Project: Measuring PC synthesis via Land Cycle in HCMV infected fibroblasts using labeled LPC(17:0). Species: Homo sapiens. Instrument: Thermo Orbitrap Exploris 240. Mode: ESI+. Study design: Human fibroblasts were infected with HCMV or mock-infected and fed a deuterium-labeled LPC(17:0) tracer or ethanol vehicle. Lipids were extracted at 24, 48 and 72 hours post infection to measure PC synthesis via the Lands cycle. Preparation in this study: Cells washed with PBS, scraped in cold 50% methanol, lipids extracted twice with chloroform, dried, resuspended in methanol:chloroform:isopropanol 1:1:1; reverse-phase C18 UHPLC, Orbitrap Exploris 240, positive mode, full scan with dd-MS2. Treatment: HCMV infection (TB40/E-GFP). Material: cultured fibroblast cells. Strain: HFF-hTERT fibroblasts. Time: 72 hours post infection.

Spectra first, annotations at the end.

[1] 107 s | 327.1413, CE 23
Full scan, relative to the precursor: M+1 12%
strong (>30%): 327.141 [C14H24NaO7+ precursor]
weak (<5%): 225.073 [C9H14NaO5+] 228.972 271.080 [C10H16NaO7+ loss of C4H8]
[2] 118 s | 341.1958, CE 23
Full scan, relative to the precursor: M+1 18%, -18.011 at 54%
strong (>30%): 267.122 [C14H19O5+ loss of C4H10O] 341.195 [C18H29O6+ precursor]
medium (5-30%): 99.080 [C6H11O+] 171.102 [C9H15O3+] 173.097 [C12H13O+] 240.937 323.184 [C18H27O5+ loss of H2O]
[3] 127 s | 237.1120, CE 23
strong (>30%): 209.117 [C12H17O3+ loss of CO] 237.112 [C13H17O4+ precursor]
medium (5-30%): 111.044 [C6H7O2+] 153.055 [C8H9O3+ loss of C5H8O] 181.050 [C9H9O4+ loss of C4H8] 191.107 [C12H15O2+ loss of CH2O2] 219.102 [C13H15O3+ loss of H2O]
weak (<5%): 97.070 125.005 219.138 219.174
[4] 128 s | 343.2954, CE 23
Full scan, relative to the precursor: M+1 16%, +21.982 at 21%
strong (>30%): 240.232 [C15H30NO+]
medium (5-30%): 180.190 194.004 202.089 330.300
[5] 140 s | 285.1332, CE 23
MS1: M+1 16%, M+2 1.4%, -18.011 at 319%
strong (>30%): 267.122 [C14H19O5+ loss of H2O]
medium (5-30%): 101.060 [C5H9O2+] 107.049 [C7H7O+] 119.070 [C5H11O3+] 268.091
weak (<5%): 51.048 80.083
[6] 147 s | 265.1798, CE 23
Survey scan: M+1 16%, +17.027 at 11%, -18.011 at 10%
strong (>30%): 265.179 [C16H25O3+ precursor]
medium (5-30%): 209.117 [C12H17O3+ loss of C4H8]
weak (<5%): 57.070 [C4H9+] 153.112 228.965 247.169 [C16H23O2+ loss of H2O] 260.324
[7] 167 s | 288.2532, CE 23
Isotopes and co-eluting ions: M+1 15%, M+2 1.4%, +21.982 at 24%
strong (>30%): 88.076 [C4H10NO+] 106.086 [C4H12NO2+] 288.253 [C16H34NO3+ precursor]
medium (5-30%): 227.201 [C14H27O2+ loss of C2H7NO]
weak (<5%): 100.130 133.163 221.825 228.970 270.244 [C16H32NO2+ loss of H2O] 279.221
[8] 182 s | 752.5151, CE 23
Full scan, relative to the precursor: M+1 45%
strong (>30%): 80.948 87.044 [C4H7O2+] 89.060 [C4H9O2+] 133.086 [C6H13O3+] 177.113 [C8H17O4+] 202.089 228.961 277.217 [C18H29O2+] 321.241 735.488 [C38H71O13+ loss of NH3] 752.513 [C38H74NO13+ precursor]
medium (5-30%): 123.055 165.091 [C10H13O2+] 189.211 193.081 410.468 496.899 528.996
[9] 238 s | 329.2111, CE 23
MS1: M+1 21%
strong (>30%): 187.112 [C13H15O+] 329.211 [C21H29O3+ precursor]
medium (5-30%): 202.089 228.965 269.190 [C19H25O+ loss of C2H4O2]
[10] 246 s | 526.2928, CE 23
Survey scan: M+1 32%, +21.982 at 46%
strong (>30%): 385.274 [C25H37O3+]
medium (5-30%): 184.073 [C5H15NO4P+] 483.238 [C24H38NO7P+•]
weak (<5%): 68.976 92.122 164.009 202.089 228.962 276.177 327.202 386.278 447.914
[11] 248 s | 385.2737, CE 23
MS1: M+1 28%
strong (>30%): 385.273 [C25H37O3+ precursor]
medium (5-30%): 67.054 [C5H7+] 79.054 [C6H7+] 91.054 [C7H7+] 93.070 [C7H9+] 95.086 [C7H11+] 119.086 [C9H11+]
weak (<5%): 55.054 [C4H7+] 71.049 [C4H7O+] 81.070 [C6H9+] 105.070 [C8H9+] 107.086 [C8H11+] 115.009 121.101 [C9H13+] 128.025 131.085 [C10H11+] 133.101 [C10H13+] 135.117 [C10H15+] 145.101 [C11H13+] 147.117 [C11H15+] 222.045 228.964
[12] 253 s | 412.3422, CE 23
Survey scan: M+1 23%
strong (>30%): 412.342 [C24H46NO4+ precursor]
weak (<5%): 60.081 [C3H10N+] 85.028 [C4H5O2+] 208.952 228.965 291.755 353.268 [C21H37O4+ loss of C3H9N]
[13] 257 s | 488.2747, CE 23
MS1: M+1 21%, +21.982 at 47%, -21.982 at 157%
strong (>30%): 164.008 [C2H8NNaO4P+] 445.232 [C20H39NaO7P+ loss of C2H5N] 488.275 [C22H44NNaO7P+ precursor]
medium (5-30%): 120.966 325.274 [C20H37O3+]
weak (<5%): 53.041 63.973 228.971 445.271
[14] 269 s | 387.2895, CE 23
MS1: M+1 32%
strong (>30%): 387.289 [C25H39O3+ precursor]
medium (5-30%): 67.054 [C5H7+] 81.070 [C6H9+] 95.086 [C7H11+] 133.101 [C10H13+]
weak (<5%): 56.989 79.054 [C6H7+] 84.027 91.054 [C7H7+] 93.070 [C7H9+] 104.902 105.070 [C8H9+] 107.086 [C8H11+] 109.101 [C8H13+] 119.086 [C9H11+] 135.117 [C10H15+] 198.972 228.964 304.975
[15] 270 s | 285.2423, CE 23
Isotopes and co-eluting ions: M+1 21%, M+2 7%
strong (>30%): 285.242 [C17H33O3+ precursor]
weak (<5%): 57.033 [C3H5O+] 57.070 [C4H9+] 71.085 [C5H11+] 83.999 85.101 [C6H13+] 95.085 [C7H11+] 97.101 [C7H13+] 109.101 [C8H13+] 142.103 202.066 211.205 [C14H27O+ loss of C3H6O2] 228.964 229.216 [C14H29O2+ loss of C3H4O]
[16] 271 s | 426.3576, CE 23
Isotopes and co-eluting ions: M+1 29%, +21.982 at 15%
strong (>30%): 426.357 [C25H48NO4+ precursor]
weak (<5%): 60.081 [C3H10N+] 85.028 [C4H5O2+] 114.015 202.089 260.272 367.284 [C22H39O4+ loss of C3H9N]
[17] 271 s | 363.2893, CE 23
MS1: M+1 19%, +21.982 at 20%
strong (>30%): 363.289 [C23H39O3+ precursor]
medium (5-30%): 67.054 [C5H7+] 81.070 [C6H9+] 93.070 [C7H9+] 95.085 [C7H11+] 107.086 [C8H11+] 121.101 [C9H13+] 129.055 [C6H9O3+] 135.117 [C10H15+] 205.195 [C15H25+] 271.242 [C20H31+ loss of C3H8O3]
weak (<5%): 57.070 [C4H9+] 69.070 [C5H9+] 71.085 [C5H11+] 79.054 [C6H7+] 83.086 [C6H11+] 85.065 [C5H9O+] 97.101 [C7H13+] 109.101 [C8H13+] 119.086 [C9H11+] 123.117 [C9H15+] 131.086 [C10H11+] 145.101 [C11H13+] 149.132 [C11H17+] 159.117 [C12H15+] 163.111 [C11H15O+] 173.133 [C13H17+] 307.109
[18] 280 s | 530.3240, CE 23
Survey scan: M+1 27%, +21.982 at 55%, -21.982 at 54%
strong (>30%): 389.305 [C25H41O3+]
medium (5-30%): 143.852 158.899 164.008 319.677 389.270 452.841 471.251 [C24H40O7P+ loss of C3H9N] 487.245 496.547 530.325 [C27H49NO7P+ precursor]
[19] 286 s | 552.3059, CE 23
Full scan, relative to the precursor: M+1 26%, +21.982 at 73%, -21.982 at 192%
strong (>30%): 164.008 [C2H8NNaO4P+] 509.264 [C25H43NaO7P+ loss of C2H5N] 552.308 [C27H48NNaO7P+ precursor]
medium (5-30%): 120.966 184.073 185.077 389.307 411.287 429.299 441.235 506.261
weak (<5%): 79.102 211.149 [C16H19+] 228.966 371.235 480.218 509.224
[20] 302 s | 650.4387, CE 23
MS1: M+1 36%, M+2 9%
strong (>30%): 184.073 [C5H15NO4P+] 650.438 [C33H65NO9P+ precursor]
weak (<5%): 104.107 217.121 228.968
[21] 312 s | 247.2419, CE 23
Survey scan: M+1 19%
strong (>30%): 247.242 [C18H31+ precursor]
medium (5-30%): 135.117 [C10H15+] 149.132 [C11H17+ loss of C7H14]
weak (<5%): 57.070 [C4H9+] 67.054 [C5H7+] 77.101 81.070 [C6H9+] 83.086 [C6H11+] 93.070 [C7H9+] 95.085 [C7H11+] 97.101 [C7H13+] 107.085 [C8H11+] 109.101 [C8H13+] 121.101 [C9H13+] 123.117 [C9H15+] 146.079 151.148 [C11H19+ loss of C7H12] 163.148 [C12H19+ loss of C6H12] 165.164 [C12H21+ loss of C6H10] 177.164 [C13H21+ loss of C5H10] 191.179 [C14H23+ loss of C4H8] 228.967
[22] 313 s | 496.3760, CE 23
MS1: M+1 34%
strong (>30%): 104.107 [C5H14NO+] 496.375 [C25H55NO6P+ precursor]
medium (5-30%): 184.073 [C5H15NO4P+]
weak (<5%): 55.010 133.086 283.175 400.468

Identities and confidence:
1 (327.1413): Likely formula C14H24O7 ([M+Na]+, ion C14H24NaO7+). (p = 0.94).
Candidates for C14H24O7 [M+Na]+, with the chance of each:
- 20% 5-butoxy-3-butoxycarbonyl-3-hydroxy-5-oxopentanoic acid, CCCCOC(=O)CC(O)(CC(=O)O)C(=O)OCCCC
- 8% 1,3-Dibutyl citrate, CCCCOC(=O)CC(O)(CC(=O)OCCCC)C(=O)O
- 72% something else
2 (341.1958): Best ion formula, uncertain: C18H29O6+.
3 (237.1120): The ion is C13H17O4+.
Candidates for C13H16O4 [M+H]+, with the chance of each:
- 11% CC1(C)CC(=O)C2=C(C1)OC1OC(=O)CC21C
- 6% CC1(C)CC(=O)C2=C(C1)OC1(CCC(=O)O1)C2
- 83% something else
4 (343.2954): The ion is C19H39N2O3+. Class: Carboxylic acids and derivatives.
5 (285.1332): Likely formula C14H20O6 ([M+H]+, ion C14H21O6+). Class: Fatty Acyls. (p = 0.97).
Candidates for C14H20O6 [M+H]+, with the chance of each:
- 21% O=C(CCc1ccc(O)cc1)OCC(CO)(CO)CO (in silico)
- 79% something else
6 (265.1798): The ion is C16H25O3+. (p = 0.99)
7 (288.2532): Lauryl diethanolamide, CCCCCCCCCCCC(=O)N(CCO)CCO or a close isomer (C16H33NO3, [M+H]+). Class: Fatty Acyls. (p = 0.98).
Candidates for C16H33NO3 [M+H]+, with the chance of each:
- 16% Lauryl diethanolamide, CCCCCCCCCCCC(=O)N(CCO)CCO
- 84% something else
8 (752.5151): Likely formula C38H70O13 ([M+NH4]+, ion C38H74NO13+).
Candidates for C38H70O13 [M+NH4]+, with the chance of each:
- 43% CC(C)(C)CC(C)(C)c1ccc(OCCOCCOCCOCCOCCOCCOCCOCCOCCOCCOCCOCCO)cc1
- 32% CCCCCCCCc1ccc(OCCOCCOCCOCCOCCOCCOCCOCCOCCOCCOCCOCCO)cc1
- 25% something else
9 (329.2111): Likely formula C21H28O3 ([M+H]+, ion C21H29O3+). Class: Prenol lipids. (p = 0.95).
Candidates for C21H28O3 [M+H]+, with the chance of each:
- 36% methyl 7-oxodehydroabietate, COC(=O)C1(C)CCCC2(C)c3ccc(C(C)C)cc3C(=O)CC12
- 13% COC(=O)C1(C)CCCC2(C)c3cc(O)c(C(C)C)cc3C=CC12
- 6% C=C(C)c1cc(O)cc2c1CCC1C(C)(C(=O)OC)CCCC21C
- 45% something else
10 (526.2928): The ion is C27H45NO7P+. Class: Glycerophospholipids.
11 (385.2737): The ion is C25H37O3+. Possibly formed in the source. (p = 0.98)
12 (412.3422): Fragments are those of a acylcarnitine. Mass fits CAR 17:1, C24H45NO4, as [M+H]+.
13 (488.2747): Likely formula C22H44NO7P ([M+Na]+, ion C22H44NNaO7P+). Class: Glycerophospholipids.
14 (387.2895): The ion is C25H39O3+. (p = 1.00).
Candidates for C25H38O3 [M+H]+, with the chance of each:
- 10% testosterone 4-methylvalerate, CC(C)CCC(=O)OC1CCC2C3CCC4=CC(=O)CCC4(C)C3CCC12C
- 90% something else
15 (285.2423): The ion is C17H33O3+. (p = 0.99)
16 (426.3576): CAR 18:1, C25H47NO4, [M+H]+; acylcarnitine by its class-specific fragments.
17 (363.2893): Best ion formula, uncertain: C23H39O3+. (p = 0.83)
18 (530.3240): LPE 22:4, C27H48NO7P, [M+H]+; lysophosphatidylethanolamine by its class-specific fragments.
19 (552.3059): The ion is C27H48NNaO7P+. Class: Glycerophospholipids.
20 (650.4387): The ion is C33H65NO9P+. Class: Glycerophospholipids. (p = 1.00)
21 (247.2419): The ion is C18H31+.
22 (496.3760): Likely formula C25H54NO6P ([M+H]+, ion C25H55NO6P+). Class: Glycerophospholipids.
Candidates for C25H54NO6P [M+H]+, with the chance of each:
- 10% 1-O-Hexadecyl-2-O-methyl-rac-glycero-3-phosphocholine, CCCCCCCCCCCCCCCCOCC(COP(=O)([O-])OCC[N+](C)(C)C)OC
- 6% 1-O-hexadecyl-2-C-methyl-3-phosphatidylcholine, CCCCCCCCCCCCCCCCOCC(C)(O)COP(=O)([O-])OCC[N+](C)(C)C
- 84% something else
